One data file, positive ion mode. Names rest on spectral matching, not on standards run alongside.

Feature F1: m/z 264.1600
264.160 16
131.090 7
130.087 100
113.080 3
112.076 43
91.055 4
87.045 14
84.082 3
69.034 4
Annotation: Likely formula C15H21NO3 ([M+H]+, ion C15H22NO3+). (p = 0.96). Observed at 478 s.
Fragment ions: 69.034: C4H5O+ | 87.045: C4H7O2+ | 112.076: C6H10NO+ | 130.087: C6H12NO2+ | 264.160: C15H22NO3+ (precursor)

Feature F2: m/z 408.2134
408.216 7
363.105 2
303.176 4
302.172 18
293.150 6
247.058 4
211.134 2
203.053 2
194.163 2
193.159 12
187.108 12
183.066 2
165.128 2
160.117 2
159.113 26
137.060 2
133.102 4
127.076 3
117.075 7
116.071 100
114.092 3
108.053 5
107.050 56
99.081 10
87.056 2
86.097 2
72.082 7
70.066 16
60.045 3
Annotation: Likely formula C20H29N3O6 ([M+H]+, ion C20H30N3O6+). Class: Carboxylic acids and derivatives. (p = 0.94). Observed at 478 s.
Fragment ions: 70.066: C4H8N+ | 72.082: C4H10N+ | 99.081: C6H11O+ | 107.050: C7H7O+ | 116.071: C5H10NO2+ | 133.102: C10H13+ | 159.113: C7H15N2O2+ | 187.108: C8H15N2O3+ | 193.159: C13H21O+ | 293.150: C15H21N2O4+ | 302.172: C13H24N3O5+ | 408.216: C20H30N3O6+ (precursor)

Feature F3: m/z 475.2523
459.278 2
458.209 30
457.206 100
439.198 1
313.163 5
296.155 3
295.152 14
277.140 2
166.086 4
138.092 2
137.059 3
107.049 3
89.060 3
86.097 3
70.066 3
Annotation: Unassigned. Observed at 479 s.

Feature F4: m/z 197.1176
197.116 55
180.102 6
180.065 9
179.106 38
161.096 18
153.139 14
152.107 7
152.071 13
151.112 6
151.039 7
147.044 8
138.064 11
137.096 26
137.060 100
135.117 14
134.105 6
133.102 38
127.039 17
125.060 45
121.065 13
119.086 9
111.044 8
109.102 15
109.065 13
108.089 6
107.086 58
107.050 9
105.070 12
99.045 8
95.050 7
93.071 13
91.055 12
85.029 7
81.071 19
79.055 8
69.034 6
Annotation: No confident match or formula. Observed at 482 s.

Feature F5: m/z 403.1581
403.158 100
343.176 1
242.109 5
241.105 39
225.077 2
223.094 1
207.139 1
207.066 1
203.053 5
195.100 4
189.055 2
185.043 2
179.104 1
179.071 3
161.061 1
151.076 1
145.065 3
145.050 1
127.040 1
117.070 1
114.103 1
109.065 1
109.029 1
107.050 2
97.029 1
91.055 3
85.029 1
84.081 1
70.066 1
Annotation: Likely formula C16H28O10 ([M+Na]+, ion C16H28NaO10+). (p = 0.98). Observed at 483 s.
Fragment ions: 91.055: C7H7+ | 107.050: C7H7O+ | 145.065: C10H9O+ | 179.071: C10H11O3+ | 185.043: C6H10NaO5+ | 189.055: C11H9O3+ | 195.100: C9H16NaO3+ | 203.053: C6H12NaO6+ | 241.105: C10H18NaO5+ | 403.158: C16H28NaO10+ (precursor)

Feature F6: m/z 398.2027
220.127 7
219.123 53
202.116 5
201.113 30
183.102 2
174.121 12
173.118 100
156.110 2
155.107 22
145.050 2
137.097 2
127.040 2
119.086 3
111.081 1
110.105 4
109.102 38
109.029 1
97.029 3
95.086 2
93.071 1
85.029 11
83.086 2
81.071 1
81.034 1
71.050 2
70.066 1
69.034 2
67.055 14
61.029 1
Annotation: Likely formula C16H28O10 ([M+NH4]+, ion C16H32NO10+). (p = 0.99). Observed at 483 s.
Fragment ions: 67.055: C5H7+ | 85.029: C4H5O2+ | 109.102: C8H13+ | 155.107: C9H15O2+ | 173.118: C9H17O3+ | 201.113: C10H17O4+ | 219.123: C10H19O5+

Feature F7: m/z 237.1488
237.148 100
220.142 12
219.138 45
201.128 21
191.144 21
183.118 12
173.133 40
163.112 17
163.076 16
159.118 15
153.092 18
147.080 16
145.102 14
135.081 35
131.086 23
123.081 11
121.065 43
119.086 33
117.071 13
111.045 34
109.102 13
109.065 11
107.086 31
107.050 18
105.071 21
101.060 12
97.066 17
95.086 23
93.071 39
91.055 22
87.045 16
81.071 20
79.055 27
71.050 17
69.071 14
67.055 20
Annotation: Not annotated. Observed at 485 s.

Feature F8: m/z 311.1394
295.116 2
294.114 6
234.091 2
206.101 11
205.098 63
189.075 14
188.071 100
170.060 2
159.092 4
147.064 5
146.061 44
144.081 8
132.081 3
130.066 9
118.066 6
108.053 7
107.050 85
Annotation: Level 2: C18H18N2O3 | [M+H]+ | c1cccc2c(CC(NCc3ccccc3O)C(=O)O)c[nH]c12. Observed at 486 s.
Fragment ions: 107.050: C7H7O+ from *Cc1ccccc1O | 118.066: C8H8N+ from *c1c[nH]c2ccccc12 | 130.066: C9H8N+ indolylmethyl (quinolinium) | 132.081: C9H10N+ from *Cc1c[nH]c2ccccc12 | 144.081: C10H10N+ | 146.061: C9H8NO+ | 159.092: C10H11N2+ tryptophan immonium | 170.060: C11H8NO+ | 188.071: C11H10NO2+ from *C(Cc1c[nH]c2ccccc12)C(=O)O | 205.098: C11H13N2O2+ from *NC(Cc1c[nH]c2ccccc12)C(=O)O | 294.114: C18H16NO3+ loss of NH3

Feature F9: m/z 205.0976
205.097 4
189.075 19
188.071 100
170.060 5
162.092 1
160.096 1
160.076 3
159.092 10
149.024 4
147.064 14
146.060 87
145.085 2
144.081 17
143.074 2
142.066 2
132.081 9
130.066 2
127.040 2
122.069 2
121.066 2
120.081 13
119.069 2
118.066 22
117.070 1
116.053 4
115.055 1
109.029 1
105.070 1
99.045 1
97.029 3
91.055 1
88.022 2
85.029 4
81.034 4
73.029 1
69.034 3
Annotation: Putatively Tryptophan (C11H12N2O2, [M+H]+): NC(Cc1c[nH]c2ccccc12)C(=O)O Could also be O=C(O)CNCc1c[nH]c2ccccc12. (Indoles and derivatives) Co-elutes with F8, which gives this ion as a fragment: possibly formed in the source. Observed at 486 s.
Fragment ions: 91.055: C7H7+ | 115.055: C9H7+ loss of C2H6N2O2 | 118.066: C8H8N+ loss of C3H5NO2 | 130.066: C9H8N+ loss of C2H5NO2 | 132.081: C9H10N+ loss of C2H3NO2 | 142.066: C10H8N+ loss of CH5NO2 | 144.081: C10H10N+ loss of CH3NO2 | 146.060: C9H8NO+ loss of C2H5NO | 159.092: C10H11N2+ loss of CH2O2 | 160.076: C10H10NO+ loss of CH3NO | 170.060: C11H8NO+ loss of H2O + NH3 | 188.071: C11H10NO2+ loss of NH3 | 205.097: C11H13N2O2+ (precursor)

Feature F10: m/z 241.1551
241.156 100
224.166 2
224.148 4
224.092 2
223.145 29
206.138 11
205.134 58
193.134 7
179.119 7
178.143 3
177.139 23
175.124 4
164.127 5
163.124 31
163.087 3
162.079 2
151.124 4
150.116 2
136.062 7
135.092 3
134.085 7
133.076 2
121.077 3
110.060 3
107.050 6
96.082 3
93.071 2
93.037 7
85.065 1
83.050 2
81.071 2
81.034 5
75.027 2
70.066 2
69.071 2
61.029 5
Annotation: Likely formula C12H20N2O3 ([M+H]+, ion C12H21N2O3+). Class: Diazines. (p = 1.00). Observed at 486 s.
Possible structures for C12H20N2O3 [M+H]+ (probability): 4-(5-butylpyrazin-2-yl)butane-1,2,3-triol, CCCCc1cnc(CC(O)C(O)CO)cn1, p=21% | 4-(6-butylpyrazin-2-yl)butane-1,2,3-triol, CCCCc1cncc(CC(O)C(O)CO)n1, p=11% | not listed, p=68%
Fragment ions: 61.029: C2H5O2+ | 70.066: C4H8N+ | 81.034: C5H5O+ | 96.082: C6H10N+ | 107.050: C7H7O+ | 110.060: C6H8NO+ | 121.077: C7H9N2+ | 134.085: C8H10N2+• | 135.092: C8H11N2+ | 151.124: C9H15N2+ loss of C3H6O3 | 163.087: C9H11N2O+ loss of C3H10O2 | 163.124: C10H15N2+ loss of C2H6O3 | 175.124: C11H15N2+ loss of CH6O3 | 177.139: C11H17N2+ loss of CH2O2 + H2O | 179.119: C10H15N2O+ loss of C2H6O2 | 193.134: C11H17N2O+ loss of CH4O2 | 205.134: C12H17N2O+ loss of 2 H2O | 223.145: C12H19N2O2+ loss of H2O | 241.156: C12H21N2O3+ (precursor)

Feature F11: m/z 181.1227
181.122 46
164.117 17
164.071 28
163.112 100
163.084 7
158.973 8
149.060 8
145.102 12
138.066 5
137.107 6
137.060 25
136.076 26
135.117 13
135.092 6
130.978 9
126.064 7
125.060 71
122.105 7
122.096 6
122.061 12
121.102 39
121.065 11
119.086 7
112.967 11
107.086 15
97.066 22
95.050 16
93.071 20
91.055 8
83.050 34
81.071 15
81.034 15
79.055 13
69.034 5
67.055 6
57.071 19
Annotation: The ion is C11H17O2+. (p = 1.00). Observed at 486 s.
Fragment ions: 57.071: C4H9+ | 67.055: C5H7+ | 69.034: C4H5O+ | 79.055: C6H7+ | 81.034: C5H5O+ | 81.071: C6H9+ | 83.050: C5H7O+ loss of C6H10O | 91.055: C7H7+ loss of C4H10O2 | 93.071: C7H9+ loss of C4H8O2 | 95.050: C6H7O+ loss of C5H10O | 97.066: C6H9O+ loss of C5H8O | 107.086: C8H11+ loss of C3H6O2 | 119.086: C9H11+ loss of C2H6O2 | 121.065: C8H9O+ loss of C3H8O | 121.102: C9H13+ loss of C2H4O2 | 125.060: C7H9O2+ loss of C4H8 | 135.117: C10H15+ loss of CH2O2 | 137.060: C8H9O2+ loss of C3H8 | 145.102: C11H13+ loss of 2 H2O | 163.112: C11H15O+ loss of H2O | 181.122: C11H17O2+ (precursor)

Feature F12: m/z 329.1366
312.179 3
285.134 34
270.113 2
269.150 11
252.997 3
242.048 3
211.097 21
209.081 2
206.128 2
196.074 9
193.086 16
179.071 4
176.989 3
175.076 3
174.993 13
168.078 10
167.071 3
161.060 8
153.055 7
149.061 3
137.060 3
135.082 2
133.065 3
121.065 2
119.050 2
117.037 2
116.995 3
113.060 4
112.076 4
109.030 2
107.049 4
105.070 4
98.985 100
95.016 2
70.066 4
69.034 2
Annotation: Unassigned. Observed at 489 s.

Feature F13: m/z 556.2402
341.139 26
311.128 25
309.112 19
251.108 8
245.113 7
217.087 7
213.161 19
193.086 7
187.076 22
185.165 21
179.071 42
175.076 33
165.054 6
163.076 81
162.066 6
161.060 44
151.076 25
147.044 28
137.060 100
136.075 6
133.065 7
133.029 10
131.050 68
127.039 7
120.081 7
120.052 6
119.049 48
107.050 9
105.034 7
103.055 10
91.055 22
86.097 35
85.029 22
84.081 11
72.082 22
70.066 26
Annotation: The ion is C26H38NO12+. (p = 1.00). Observed at 490 s.
Fragment ions: 85.029: C4H5O2+ | 91.055: C7H7+ | 103.055: C8H7+ | 105.034: C7H5O+ | 107.050: C7H7O+ | 119.049: C8H7O+ | 127.039: C6H7O3+ | 131.050: C9H7O+ | 133.029: C8H5O2+ | 133.065: C9H9O+ | 137.060: C8H9O2+ | 147.044: C9H7O2+ | 151.076: C9H11O2+ | 161.060: C10H9O2+ | 163.076: C10H11O2+ | 175.076: C11H11O2+ | 179.071: C10H11O3+ | 187.076: C12H11O2+ | 193.086: C11H13O3+ | 217.087: C13H13O3+ | 251.108: C17H15O2+

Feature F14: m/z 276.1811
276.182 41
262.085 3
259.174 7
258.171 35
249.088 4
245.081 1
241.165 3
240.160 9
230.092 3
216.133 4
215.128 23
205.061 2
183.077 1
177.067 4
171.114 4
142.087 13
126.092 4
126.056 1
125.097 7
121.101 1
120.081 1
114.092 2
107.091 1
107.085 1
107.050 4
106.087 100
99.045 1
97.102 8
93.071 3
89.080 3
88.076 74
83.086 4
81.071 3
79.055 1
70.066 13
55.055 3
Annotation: Likely formula C13H25NO5 ([M+H]+, ion C13H26NO5+). (p = 0.97). Observed at 493 s.
Possible structures for C13H25NO5 [M+H]+ (probability): O=C(O)CCCCCCCC(=O)OCCNCCO (in silico), p=19% | O=C(O)CCCCCCCC(=O)N(CCO)CCO (in silico), p=5% | not listed, p=76%
Fragment ions: 70.066: C4H8N+ | 88.076: C4H10NO+ | 97.102: C7H13+ | 106.087: C4H12NO2+ | 107.050: C7H7O+ | 125.097: C8H13O+ | 142.087: C7H12NO2+ | 215.128: C11H19O4+ loss of C2H7NO | 240.160: C13H22NO3+ loss of 2 H2O | 258.171: C13H24NO4+ loss of H2O | 276.182: C13H26NO5+ (precursor)

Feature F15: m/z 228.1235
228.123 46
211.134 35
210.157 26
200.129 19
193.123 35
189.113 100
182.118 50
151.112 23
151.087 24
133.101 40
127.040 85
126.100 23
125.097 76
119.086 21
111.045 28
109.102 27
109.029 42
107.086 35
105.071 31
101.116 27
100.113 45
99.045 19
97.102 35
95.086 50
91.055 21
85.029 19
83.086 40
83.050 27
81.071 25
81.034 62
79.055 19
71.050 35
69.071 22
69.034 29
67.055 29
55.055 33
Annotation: The ion is C11H18NO4+. (p = 1.00). Observed at 494 s.
Fragment ions: 55.055: C4H7+ | 67.055: C5H7+ | 69.034: C4H5O+ | 69.071: C5H9+ | 71.050: C4H7O+ | 79.055: C6H7+ | 81.034: C5H5O+ | 81.071: C6H9+ | 83.050: C5H7O+ | 83.086: C6H11+ | 85.029: C4H5O2+ | 91.055: C7H7+ | 95.086: C7H11+ | 97.102: C7H13+ | 99.045: C5H7O2+ | 100.113: C6H14N+ | 105.071: C8H9+ | 107.086: C8H11+ | 109.029: C6H5O2+ | 109.102: C8H13+ | 111.045: C6H7O2+ | 119.086: C9H11+ | 125.097: C8H13O+ | 127.040: C6H7O3+ | 133.101: C10H13+ loss of CH5NO4 | 151.112: C10H15O+ loss of CH3NO3 | 182.118: C10H16NO2+ loss of CH2O2 | 189.113: C9H17O4+ loss of C2HN | 200.129: C10H18NO3+ loss of CO | 228.123: C11H18NO4+ (precursor)

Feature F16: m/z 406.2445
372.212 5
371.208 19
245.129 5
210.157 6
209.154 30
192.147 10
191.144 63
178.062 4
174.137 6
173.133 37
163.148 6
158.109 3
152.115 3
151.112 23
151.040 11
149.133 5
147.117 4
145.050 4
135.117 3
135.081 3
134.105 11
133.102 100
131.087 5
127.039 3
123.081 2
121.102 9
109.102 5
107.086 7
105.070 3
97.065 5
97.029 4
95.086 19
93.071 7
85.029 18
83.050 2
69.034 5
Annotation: Likely formula C19H32O8 ([M+NH4]+, ion C19H36NO8+). Class: Prenol lipids. (p = 0.97). Observed at 495 s.
Possible structures for C19H32O8 [M+NH4]+ (probability): CC(=O)CCC1=C(C)C(OC2OC(CO)C(O)C(O)C2O)C(O)CC1(C)C, p=6% | Icariside B8, CC(=O)CCC1=C(C)C(O)C(OC2OC(CO)C(O)C(O)C2O)CC1(C)C, p=6% | CC(=O)CCC1C(C)=CC(OC2OC(CO)C(O)C(O)C2O)C(O)C1(C)C, p=3% | not listed, p=85%
Fragment ions: 69.034: C4H5O+ | 85.029: C4H5O2+ | 93.071: C7H9+ | 95.086: C7H11+ | 97.029: C5H5O2+ | 97.065: C6H9O+ | 107.086: C8H11+ | 109.102: C8H13+ | 121.102: C9H13+ | 131.087: C10H11+ | 133.102: C10H13+ | 145.050: C6H9O4+ | 147.117: C11H15+ | 149.133: C11H17+ | 151.040: C8H7O3+ | 151.112: C10H15O+ | 163.148: C12H19+ | 173.133: C13H17+ | 191.144: C13H19O+ | 209.154: C13H21O2+ | 371.208: C19H31O7+ loss of H2O + NH3

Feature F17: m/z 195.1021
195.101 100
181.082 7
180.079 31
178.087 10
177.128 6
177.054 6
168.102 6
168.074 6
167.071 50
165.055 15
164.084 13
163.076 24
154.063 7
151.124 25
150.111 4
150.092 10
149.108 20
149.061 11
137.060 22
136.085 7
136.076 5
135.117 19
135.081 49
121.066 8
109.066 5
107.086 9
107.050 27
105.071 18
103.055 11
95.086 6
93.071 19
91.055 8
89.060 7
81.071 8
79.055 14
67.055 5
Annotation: The ion is C11H15O3+. (p = 1.00). Observed at 496 s.
Fragment ions: 67.055: C5H7+ | 79.055: C6H7+ | 81.071: C6H9+ | 91.055: C7H7+ | 93.071: C7H9+ | 95.086: C7H11+ | 103.055: C8H7+ loss of C3H8O3 | 105.071: C8H9+ loss of C3H6O3 | 107.050: C7H7O+ loss of C4H8O2 | 107.086: C8H11+ loss of C3H4O3 | 109.066: C7H9O+ loss of C4H6O2 | 121.066: C8H9O+ loss of C3H6O2 | 135.081: C9H11O+ loss of C2H4O2 | 137.060: C8H9O2+ loss of C3H6O | 149.061: C9H9O2+ loss of C2H6O | 154.063: C8H10O3+• | 163.076: C10H11O2+ loss of CH4O | 164.084: C10H12O2+• | 165.055: C9H9O3+ loss of C2H6 | 167.071: C9H11O3+ loss of C2H4 | 180.079: C10H12O3+• | 195.101: C11H15O3+ (precursor)

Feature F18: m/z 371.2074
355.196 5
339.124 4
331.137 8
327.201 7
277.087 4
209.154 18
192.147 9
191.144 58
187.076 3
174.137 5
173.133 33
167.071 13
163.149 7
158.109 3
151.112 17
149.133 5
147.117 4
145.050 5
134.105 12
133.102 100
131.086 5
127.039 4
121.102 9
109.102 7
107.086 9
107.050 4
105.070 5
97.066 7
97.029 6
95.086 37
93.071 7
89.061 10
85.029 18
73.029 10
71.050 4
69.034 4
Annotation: The ion is C19H31O7+. Class: Prenol lipids. (p = 1.00). Observed at 496 s.
Fragment ions: 73.029: C3H5O2+ | 85.029: C4H5O2+ | 89.061: C4H9O2+ | 93.071: C7H9+ | 95.086: C7H11+ | 97.029: C5H5O2+ | 97.066: C6H9O+ | 105.070: C8H9+ | 107.050: C7H7O+ | 107.086: C8H11+ | 109.102: C8H13+ | 121.102: C9H13+ | 127.039: C6H7O3+ | 131.086: C10H11+ | 133.102: C10H13+ | 145.050: C6H9O4+ | 149.133: C11H17+ | 151.112: C10H15O+ | 163.149: C12H19+ | 167.071: C9H11O3+ | 173.133: C13H17+ | 191.144: C13H19O+ | 209.154: C13H21O2+

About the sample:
Organism or sample type: Cyrtopodium glutiniferum
Mass spectrometer: Q Exactive Plus
Preparation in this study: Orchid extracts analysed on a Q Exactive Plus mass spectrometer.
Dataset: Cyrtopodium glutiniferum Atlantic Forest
